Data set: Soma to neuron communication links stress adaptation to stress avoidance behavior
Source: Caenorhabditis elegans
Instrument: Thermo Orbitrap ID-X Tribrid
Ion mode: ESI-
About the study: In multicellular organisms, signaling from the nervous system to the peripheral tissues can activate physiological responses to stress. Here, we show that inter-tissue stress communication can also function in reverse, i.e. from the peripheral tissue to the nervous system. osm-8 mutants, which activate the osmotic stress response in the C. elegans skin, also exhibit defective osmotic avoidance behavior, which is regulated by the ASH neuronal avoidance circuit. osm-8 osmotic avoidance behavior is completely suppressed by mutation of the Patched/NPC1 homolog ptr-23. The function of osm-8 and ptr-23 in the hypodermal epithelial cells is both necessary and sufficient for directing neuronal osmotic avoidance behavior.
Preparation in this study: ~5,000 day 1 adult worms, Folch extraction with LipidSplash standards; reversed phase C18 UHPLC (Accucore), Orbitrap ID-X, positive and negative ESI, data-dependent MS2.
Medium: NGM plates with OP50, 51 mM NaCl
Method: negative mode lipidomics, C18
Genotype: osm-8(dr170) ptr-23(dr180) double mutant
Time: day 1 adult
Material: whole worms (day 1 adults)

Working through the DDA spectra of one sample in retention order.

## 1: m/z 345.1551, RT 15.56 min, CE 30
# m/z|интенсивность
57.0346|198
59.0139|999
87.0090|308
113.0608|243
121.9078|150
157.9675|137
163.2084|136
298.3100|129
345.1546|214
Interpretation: Composition C16H25O8-; not identified further.
Fragment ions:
  m/z 345.1546 precursor
  m/z 113.0608 C6H9O2-
  m/z 87.0090 C3H3O3-
  m/z 59.0139 C2H3O2-
  m/z 57.0346 C3H5O-

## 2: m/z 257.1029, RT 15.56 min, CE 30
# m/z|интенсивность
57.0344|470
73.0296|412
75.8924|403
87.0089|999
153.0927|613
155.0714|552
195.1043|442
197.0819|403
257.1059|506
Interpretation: Composition C12H17O6-; not identified further.
Fragment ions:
  m/z 257.1059 precursor
  m/z 197.0819 C10H13O4-
  m/z 155.0714 C8H11O3-
  m/z 153.0927 C9H13O2-
  m/z 87.0089 C3H3O3-
  m/z 73.0296 C3H5O2-
  m/z 57.0344 C3H5O-

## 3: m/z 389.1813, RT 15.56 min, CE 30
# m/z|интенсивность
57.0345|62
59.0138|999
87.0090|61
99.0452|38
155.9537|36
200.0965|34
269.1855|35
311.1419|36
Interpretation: Composition C18H29O9-; not identified further.
Fragment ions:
  m/z 87.0090 C3H3O3-
  m/z 59.0138 C2H3O2-
  m/z 57.0345 C3H5O-

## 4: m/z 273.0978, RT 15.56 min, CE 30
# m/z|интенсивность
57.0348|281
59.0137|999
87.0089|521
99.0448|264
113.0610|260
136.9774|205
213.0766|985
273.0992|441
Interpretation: Composition C12H17O7-; not identified further.
Fragment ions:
  m/z 273.0992 precursor
  m/z 213.0766 C10H13O5-
  m/z 113.0610 C6H9O2-
  m/z 99.0448 C5H7O2-
  m/z 87.0089 C3H3O3-
  m/z 59.0137 C2H3O2-
  m/z 57.0348 C3H5O-

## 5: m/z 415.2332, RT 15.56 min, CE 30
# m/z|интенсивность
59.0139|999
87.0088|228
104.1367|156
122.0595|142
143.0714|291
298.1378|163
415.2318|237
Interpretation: Composition C21H35O8-; not identified further.
Fragment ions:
  m/z 415.2318 precursor
  m/z 143.0714 C7H11O3-
  m/z 87.0088 C3H3O3-
  m/z 59.0139 C2H3O2-

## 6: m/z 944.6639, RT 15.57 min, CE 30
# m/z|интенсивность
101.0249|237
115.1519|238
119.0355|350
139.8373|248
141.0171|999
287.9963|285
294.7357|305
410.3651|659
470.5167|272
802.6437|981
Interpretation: Not annotated.

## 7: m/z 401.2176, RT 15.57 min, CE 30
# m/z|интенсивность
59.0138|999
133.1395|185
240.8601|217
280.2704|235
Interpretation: Composition C20H33O8-; not identified further.
Fragment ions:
  m/z 59.0138 C2H3O2-

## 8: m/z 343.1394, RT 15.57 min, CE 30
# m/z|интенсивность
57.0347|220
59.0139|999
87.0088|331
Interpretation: Composition C16H23O8-; not identified further.
Fragment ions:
  m/z 87.0088 C3H3O3-
  m/z 59.0139 C2H3O2-
  m/z 57.0347 C3H5O-

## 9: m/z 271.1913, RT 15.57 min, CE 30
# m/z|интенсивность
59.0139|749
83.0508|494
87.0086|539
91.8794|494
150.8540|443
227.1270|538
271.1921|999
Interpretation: Composition C15H27O4-; not identified further.
Fragment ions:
  m/z 271.1921 precursor
  m/z 87.0086 C3H3O3-
  m/z 83.0508 C5H7O-
  m/z 59.0139 C2H3O2-

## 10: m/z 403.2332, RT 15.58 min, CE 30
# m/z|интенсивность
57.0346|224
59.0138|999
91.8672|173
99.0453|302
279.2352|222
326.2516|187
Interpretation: Composition C20H35O8-; not identified further.
Fragment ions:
  m/z 99.0453 C5H7O2-
  m/z 59.0138 C2H3O2-
  m/z 57.0346 C3H5O-

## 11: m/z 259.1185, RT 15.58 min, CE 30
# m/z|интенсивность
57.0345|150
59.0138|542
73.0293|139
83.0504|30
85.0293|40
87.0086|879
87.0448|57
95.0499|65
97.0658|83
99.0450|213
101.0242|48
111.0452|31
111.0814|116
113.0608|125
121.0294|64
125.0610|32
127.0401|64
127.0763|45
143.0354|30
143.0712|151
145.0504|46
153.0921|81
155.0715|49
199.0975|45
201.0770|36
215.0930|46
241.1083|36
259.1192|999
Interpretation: Composition C12H19O6-; not identified further. May be an in-source fragment.
Fragment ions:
  m/z 259.1192 precursor
  m/z 241.1083 C12H17O5-
  m/z 215.0930 C10H15O5-
  m/z 201.0770 C9H13O5-
  m/z 199.0975 C10H15O4-
  m/z 155.0715 C8H11O3-
  m/z 153.0921 C9H13O2-
  m/z 145.0504 C6H9O4-
  m/z 143.0712 C7H11O3-
  m/z 127.0763 C7H11O2-
  m/z 127.0401 C6H7O3-
  m/z 121.0294 C7H5O2-
  m/z 113.0608 C6H9O2-
  m/z 111.0814 C7H11O-
  m/z 101.0242 C4H5O3-
  m/z 99.0450 C5H7O2-
  m/z 97.0658 C6H9O-
  m/z 95.0499 C6H7O-
  m/z 87.0448 C4H7O2-
  m/z 87.0086 C3H3O3-
  m/z 85.0293 C4H5O2-
  m/z 73.0293 C3H5O2-
  m/z 59.0138 C2H3O2-
  m/z 57.0345 C3H5O-

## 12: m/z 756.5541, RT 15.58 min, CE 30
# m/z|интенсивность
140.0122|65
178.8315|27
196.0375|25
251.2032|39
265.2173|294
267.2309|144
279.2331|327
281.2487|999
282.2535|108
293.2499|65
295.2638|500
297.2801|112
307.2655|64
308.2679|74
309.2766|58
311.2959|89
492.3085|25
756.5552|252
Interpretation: Level 3: PE 18:1_19:1 | C42H80NO8P | [M-H]-.
Fragment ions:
  m/z 756.5552 precursor
  m/z 311.2959 C20H39O2-
  m/z 297.2801 C19H37O2-
  m/z 295.2638 C19H35O2-
  m/z 281.2487 C18H33O2-
  m/z 279.2331 C18H31O2-
  m/z 265.2173 C17H29O2-
  m/z 140.0122 C2H7NO4P-

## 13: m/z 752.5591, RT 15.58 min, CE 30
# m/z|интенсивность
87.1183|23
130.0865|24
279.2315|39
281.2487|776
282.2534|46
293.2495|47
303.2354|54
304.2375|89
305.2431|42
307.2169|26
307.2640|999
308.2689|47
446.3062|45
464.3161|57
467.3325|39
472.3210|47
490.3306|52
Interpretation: Likely formula C43H80NO7P ([M-H]-, ion C43H79NO7P-). Likely class: Glycerophospholipids.
Fragment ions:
  m/z 490.3306 C25H49NO6P-
  m/z 472.3210 C25H47NO5P-
  m/z 307.2640 C20H35O2-
  m/z 293.2495 C19H33O2-
  m/z 281.2487 C18H33O2-

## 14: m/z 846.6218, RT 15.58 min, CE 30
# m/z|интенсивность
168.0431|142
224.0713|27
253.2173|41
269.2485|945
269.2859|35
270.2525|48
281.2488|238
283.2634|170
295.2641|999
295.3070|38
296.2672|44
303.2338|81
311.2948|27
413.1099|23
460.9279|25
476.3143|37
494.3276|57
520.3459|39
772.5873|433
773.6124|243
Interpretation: [M+CH3COO]- of PC 17:0_19:1, C44H86NO8P (rule-based lipid annotation).
Fragment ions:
  m/z 772.5873 C43H83NO8P-
  m/z 303.2338 C20H31O2-
  m/z 295.2641 C19H35O2-
  m/z 283.2634 C18H35O2-
  m/z 281.2488 C18H33O2-
  m/z 269.2485 C17H33O2-
  m/z 253.2173 C16H29O2-
  m/z 168.0431 C4H11NO4P-

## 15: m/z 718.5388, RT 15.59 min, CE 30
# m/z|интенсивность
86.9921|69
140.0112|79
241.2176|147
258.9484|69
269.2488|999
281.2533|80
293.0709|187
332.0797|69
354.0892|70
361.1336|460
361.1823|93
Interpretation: Level 3: PE 17:0_17:0 | C39H78NO8P | [M-H]-.
Fragment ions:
  m/z 269.2488 C17H33O2-
  m/z 241.2176 C15H29O2-
  m/z 140.0112 C2H7NO4P-

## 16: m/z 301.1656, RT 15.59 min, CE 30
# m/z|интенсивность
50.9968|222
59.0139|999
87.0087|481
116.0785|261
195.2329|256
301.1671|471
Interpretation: Composition C15H25O6-; not identified further.
Fragment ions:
  m/z 301.1671 precursor
  m/z 87.0087 C3H3O3-
  m/z 59.0139 C2H3O2-

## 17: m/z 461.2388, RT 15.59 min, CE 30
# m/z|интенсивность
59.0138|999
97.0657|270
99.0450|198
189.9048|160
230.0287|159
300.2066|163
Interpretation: Composition C22H37O10-; not identified further.
Fragment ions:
  m/z 99.0450 C5H7O2-
  m/z 97.0657 C6H9O-
  m/z 59.0138 C2H3O2-

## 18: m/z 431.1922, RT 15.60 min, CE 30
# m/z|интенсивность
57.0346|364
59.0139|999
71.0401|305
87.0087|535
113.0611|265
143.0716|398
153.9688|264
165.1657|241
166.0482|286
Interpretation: Composition C20H31O10-; not identified further.
Fragment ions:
  m/z 165.1657 C12H21-
  m/z 143.0716 C7H11O3-
  m/z 113.0611 C6H9O2-
  m/z 87.0087 C3H3O3-
  m/z 59.0139 C2H3O2-
  m/z 57.0346 C3H5O-

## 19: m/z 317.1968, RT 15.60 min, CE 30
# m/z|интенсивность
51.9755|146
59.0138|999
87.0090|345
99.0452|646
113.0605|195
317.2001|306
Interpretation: Composition C16H29O6-; not identified further.
Fragment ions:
  m/z 317.2001 precursor
  m/z 113.0605 C6H9O2-
  m/z 99.0452 C5H7O2-
  m/z 87.0090 C3H3O3-
  m/z 59.0138 C2H3O2-

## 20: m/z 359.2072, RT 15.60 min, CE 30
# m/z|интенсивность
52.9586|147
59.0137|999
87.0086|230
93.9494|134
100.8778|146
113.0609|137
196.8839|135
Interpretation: Composition C18H31O7-; not identified further.
Fragment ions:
  m/z 113.0609 C6H9O2-
  m/z 87.0086 C3H3O3-
  m/z 59.0137 C2H3O2-

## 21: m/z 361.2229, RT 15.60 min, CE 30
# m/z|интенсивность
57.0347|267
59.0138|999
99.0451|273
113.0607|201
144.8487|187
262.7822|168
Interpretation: Composition C18H33O7-; not identified further.
Fragment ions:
  m/z 113.0607 C6H9O2-
  m/z 99.0451 C5H7O2-
  m/z 59.0138 C2H3O2-
  m/z 57.0347 C3H5O-

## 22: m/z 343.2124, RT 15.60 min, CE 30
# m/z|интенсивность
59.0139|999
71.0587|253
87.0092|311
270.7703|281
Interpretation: Composition C18H31O6-; not identified further.
Fragment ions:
  m/z 87.0092 C3H3O3-
  m/z 59.0139 C2H3O2-
